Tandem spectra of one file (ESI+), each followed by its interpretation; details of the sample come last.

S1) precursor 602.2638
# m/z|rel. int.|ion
53.0551|1.9|
57.0255|1.6|
70.0654|100.0|C4H8N+
71.0688|3.6|
86.0964|1.7|
116.0709|23.9|C5H10NO2+
120.0813|2.8|
167.0817|7.2|C8H11N2O2+
217.1337|52.2|C13H17N2O+
218.1371|3.6|
236.8877|2.3|
245.1286|19.6|C14H17N2O2+
257.0955|2.6|
340.1331|14.4|C15H22N3O4S+
341.1364|3.1|
360.1918|6.5|
417.1615|2.3|
-> Likely formula C29H39N5O7S ([M+H]+, ion C29H40N5O7S+). Likely class: Polypeptides. Elutes at 5.4 min.
Chance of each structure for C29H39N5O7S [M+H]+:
- 21% CSCCC(NC(=O)C1CCC(=O)N1)C(=O)N1CCCC1C(=O)NC(Cc1ccccc1)C(=O)N1CCCC1C(=O)O (in silico)
- 79% other

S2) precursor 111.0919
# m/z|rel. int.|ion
53.9328|1.7|
61.0094|1.9|
63.8963|1.8|
68.0438|1.9|
70.0654|43.7|C4H8N+
95.0605|5.2|C5H7N2+
96.0444|10.4|
108.0444|2.3|
111.0918|100.0|C6H11N2+ (precursor)
-> The ion is C6H11N2+. Elutes at 6.7 min.

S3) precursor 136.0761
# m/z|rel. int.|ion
50.0091|8.2|
53.0756|9.4|
54.0137|7.8|
67.1010|9.8|
71.0294|49.1|
72.0281|46.1|
72.0446|9.7|C3H6NO+
83.0376|50.6|
91.0543|100.0|C7H7+
95.0439|17.7|
96.0444|94.1|C5H6NO+
113.9639|14.5|
118.0653|65.5|C8H8N+
125.8669|11.1|
136.0761|68.6|C8H10NO+ (precursor)
-> The ion is C8H10NO+. Elutes at 7.9 min.

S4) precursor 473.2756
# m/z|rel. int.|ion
59.9948|1.0|
70.0654|87.0|C4H8N+
71.0687|2.8|
72.0810|1.2|
86.0965|3.1|
116.0709|5.1|C5H10NO2+
120.0812|2.7|
130.9745|1.2|
183.1494|1.6|
202.1278|1.3|
217.1336|19.9|C13H17N2O+
218.1370|1.7|
229.1547|100.0|C11H21N2O3+
230.1589|9.9|
245.1289|8.6|C14H17N2O2+
335.1070|1.6|
376.2227|2.0|
-> The ion is C25H37N4O5+. Elutes at 4.8 min.

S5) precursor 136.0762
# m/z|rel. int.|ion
71.0294|34.6|
72.0281|78.2|
81.0334|26.2|C5H5O+
83.0377|71.8|
87.8652|14.1|
91.0543|99.4|C7H7+
92.0431|15.0|
94.0119|15.4|
96.0444|100.0|C5H6NO+
101.9361|16.0|
107.1263|15.4|
118.0655|32.9|C8H8N+
119.0495|19.2|C8H7O+
124.9140|15.0|
136.0761|93.0|C8H10NO+ (precursor)
-> The ion is C8H10NO+. Elutes at 8.8 min.

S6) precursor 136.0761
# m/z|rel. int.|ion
51.0579|3.4|
51.9405|2.8|
53.9980|30.3|C2NO+
65.9550|4.1|
67.0295|6.6|
67.9352|6.8|
71.0294|7.9|
72.0281|18.1|
83.0373|27.6|
91.0542|17.4|C7H7+
92.9990|4.9|
94.0118|4.9|
94.0451|58.1|
94.0651|4.6|C6H8N+
95.0239|7.1|
95.0439|68.2|
96.0444|100.0|C5H6NO+
104.0494|3.7|
113.9639|5.4|
115.0157|4.3|
118.0652|19.1|C8H8N+
126.9725|6.7|
136.0762|23.4|C8H10NO+ (precursor)
-> The ion is C8H10NO+. Elutes at 7.4 min.

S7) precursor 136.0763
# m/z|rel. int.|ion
53.0313|10.9|
71.0295|27.2|
72.0282|86.7|
80.0346|18.0|
81.0333|16.6|C5H5O+
83.0376|53.0|
91.0542|100.0|C7H7+
96.0446|85.9|C5H6NO+
96.0558|14.9|
118.0654|59.8|C8H8N+
120.9463|14.1|
136.0762|76.5|C8H10NO+ (precursor)
-> The ion is C8H10NO+. Elutes at 8.5 min.

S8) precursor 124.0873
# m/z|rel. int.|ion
75.9192|1.8|
83.0606|5.6|C4H7N2+
84.0445|36.0|
84.0809|100.0|C5H10N+
124.0873|55.3|C6H10N3+ (precursor)
-> Likely formula C6H9N3 ([M+H]+, ion C6H10N3+). Elutes at 6.4 min.
Chance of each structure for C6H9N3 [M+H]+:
- 44% 2-amino-4,6-dimethylpyrimidine, Cc1cc(C)nc(N)n1
- 7% 2,5-dimethylpyrimidin-4-amine, Cc1ncc(C)c(N)n1
- 49% other

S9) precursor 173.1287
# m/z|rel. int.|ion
86.0965|100.0|C5H12N+
87.0999|4.1|
90.9767|17.5|
100.1122|3.6|
115.0756|7.0|C6H11O2+
132.1023|35.0|C6H14NO2+
-> The ion is C8H17N2O2+. Elutes at 6.7 min.

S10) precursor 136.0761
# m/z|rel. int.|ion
53.9980|14.9|C2NO+
55.0204|2.8|
71.0294|23.1|
72.0282|18.0|
81.0332|5.8|C5H5O+
83.0373|25.8|
91.0544|17.6|C7H7+
92.9112|3.1|
94.0451|27.9|
94.0651|16.7|C6H8N+
95.0439|46.5|
95.0604|6.4|
95.8545|3.6|
96.0444|100.0|C5H6NO+
96.0557|17.8|
118.0654|46.6|C8H8N+
136.0762|51.5|C8H10NO+ (precursor)
-> The ion is C8H10NO+. Elutes at 4.9 min.

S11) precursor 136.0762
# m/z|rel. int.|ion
53.9011|10.7|
65.0776|10.1|
71.0294|45.7|
72.0282|65.3|
81.0334|21.7|C5H5O+
87.0044|13.4|
91.0543|100.0|C7H7+
94.0121|11.7|
96.0445|57.3|C5H6NO+
98.1008|13.8|
118.0655|28.7|C8H8N+
130.9350|13.4|
136.0761|56.2|C8H10NO+ (precursor)
-> The ion is C8H10NO+. Elutes at 8.6 min.

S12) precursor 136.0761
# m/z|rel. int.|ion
51.0579|12.4|
53.9980|13.9|C2NO+
65.9217|2.6|
67.0295|3.5|
71.0294|19.3|
72.0281|22.5|
80.0345|5.5|
83.0355|3.8|
83.0375|29.2|
90.8614|3.3|
91.0541|22.6|C7H7+
92.0426|5.6|
94.0451|29.2|
94.0651|5.7|C6H8N+
95.0439|57.7|
95.0605|12.4|
95.0657|2.6|
96.0444|100.0|C5H6NO+
96.0557|15.8|
100.0242|2.9|
115.0156|3.7|
118.0653|16.5|C8H8N+
136.0762|18.4|C8H10NO+ (precursor)
-> The ion is C8H10NO+. Elutes at 5.3 min.

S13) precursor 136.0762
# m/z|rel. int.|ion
51.0578|7.0|
53.9980|14.8|C2NO+
57.9595|2.6|
67.0294|2.9|
67.0340|2.8|
71.0294|31.4|
72.0282|32.3|
80.0346|8.3|
83.0374|29.2|
84.0379|5.2|
91.0542|16.6|C7H7+
91.9111|3.4|
94.0452|32.3|
94.0654|5.2|C6H8N+
95.0238|4.1|
95.0440|68.1|
96.0445|100.0|C5H6NO+
118.0652|13.2|C8H8N+
120.0445|3.9|
136.0762|23.4|C8H10NO+ (precursor)
-> The ion is C8H10NO+. Elutes at 5.1 min.

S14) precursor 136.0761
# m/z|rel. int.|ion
51.0579|3.9|
53.9980|23.7|C2NO+
62.0243|3.1|
67.0294|6.2|
69.9251|3.2|
71.0294|18.8|
72.0281|26.8|
72.0315|4.2|
81.0334|7.9|C5H5O+
83.0374|47.2|
84.0379|4.2|
91.0543|18.1|C7H7+
92.0434|5.4|
92.9990|3.7|
94.0452|31.4|
94.0653|3.9|
95.0439|60.3|
96.0445|100.0|C5H6NO+
96.0557|15.5|
136.0762|20.3|C8H10NO+ (precursor)
-> The ion is C8H10NO+. Elutes at 5.7 min.

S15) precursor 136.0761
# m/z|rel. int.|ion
71.0294|37.0|
72.0282|80.4|
81.0333|15.2|C5H5O+
83.0377|60.3|
91.0543|59.2|C7H7+
94.0120|9.5|
94.0452|21.2|
95.0438|34.9|
96.0443|100.0|C5H6NO+
118.0655|23.6|C8H8N+
136.0761|55.0|C8H10NO+ (precursor)
-> The ion is C8H10NO+. Elutes at 7.8 min.

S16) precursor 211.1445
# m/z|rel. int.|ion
57.0704|5.2|C4H9+
70.0655|38.0|C4H8N+
74.0239|22.7|C2H4NO2+
84.9597|7.6|
88.9527|9.2|
91.9108|5.0|
128.9512|18.7|
129.9797|6.4|
130.0867|38.1|C6H12NO2+
133.0653|9.0|C9H9O+
134.9971|7.3|
140.0025|7.1|
146.9614|5.8|
147.9899|4.3|
158.0127|8.6|
159.0654|19.2|
160.0915|4.5|
169.9777|6.4|
170.0965|7.8|
170.9852|6.9|
171.0059|8.0|
171.1131|16.7|C8H15N2O2+
171.1494|24.5|
181.0285|7.2|
183.1496|9.8|C10H19N2O+
195.0769|8.4|
195.1236|7.4|
211.1445|100.0|C11H19N2O2+ (precursor)
-> The ion is C11H19N2O2+. Elutes at 5.6 min.

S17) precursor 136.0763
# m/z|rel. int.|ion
71.0294|82.6|
72.0282|82.6|
83.0373|41.3|
91.0543|100.0|C7H7+
96.0446|62.2|C5H6NO+
118.0653|56.7|C8H8N+
136.0764|77.6|C8H10NO+ (precursor)
-> The ion is C8H10NO+. Elutes at 8.3 min.

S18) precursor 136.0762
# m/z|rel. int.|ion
54.9889|7.7|
66.0813|10.2|
71.0294|42.2|
72.0282|51.1|
81.0335|9.2|C5H5O+
83.0375|10.1|
84.9014|8.7|
91.0543|100.0|C7H7+
94.0120|8.9|
95.0439|12.2|
96.0445|70.5|C5H6NO+
96.0557|11.1|
97.0046|8.1|
113.9639|10.1|
118.0653|34.4|C8H8N+
129.8930|8.4|
136.0763|54.4|C8H10NO+ (precursor)
-> The ion is C8H10NO+. Elutes at 9.0 min.

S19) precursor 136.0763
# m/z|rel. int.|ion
56.0750|11.8|
56.9623|10.5|
71.0294|51.3|
71.9621|12.0|
72.0282|18.6|
80.0345|17.1|
81.0333|22.4|C5H5O+
83.0377|55.9|
91.0543|100.0|C7H7+
96.0445|72.4|C5H6NO+
118.0655|73.0|C8H8N+
126.9725|13.4|
136.0761|96.4|C8H10NO+ (precursor)
-> The ion is C8H10NO+. Elutes at 8.1 min.

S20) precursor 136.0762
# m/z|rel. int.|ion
53.9980|24.7|C2NO+
71.0295|5.6|
72.0281|20.6|
81.0334|4.9|C5H5O+
83.0374|5.0|
83.0392|3.0|
91.0543|5.6|C7H7+
92.0428|6.5|
94.0451|23.3|
94.0652|3.1|
95.0439|42.7|
95.0604|11.1|
96.0444|100.0|C5H6NO+
96.0556|14.0|
109.0764|2.9|
118.0653|4.4|C8H8N+
136.0762|17.7|C8H10NO+ (precursor)
-> The ion is C8H10NO+. Elutes at 5.9 min.

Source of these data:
Sample origin: Staphylococcus aureus
Mass spectrometer: Q Exactive
Preparation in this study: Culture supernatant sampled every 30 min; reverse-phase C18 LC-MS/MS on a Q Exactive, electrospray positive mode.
Material: culture supernatant
Medium: RPMI + 10% LB
Method: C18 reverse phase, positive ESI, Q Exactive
Time: 30 min
Strain: USA300
Study: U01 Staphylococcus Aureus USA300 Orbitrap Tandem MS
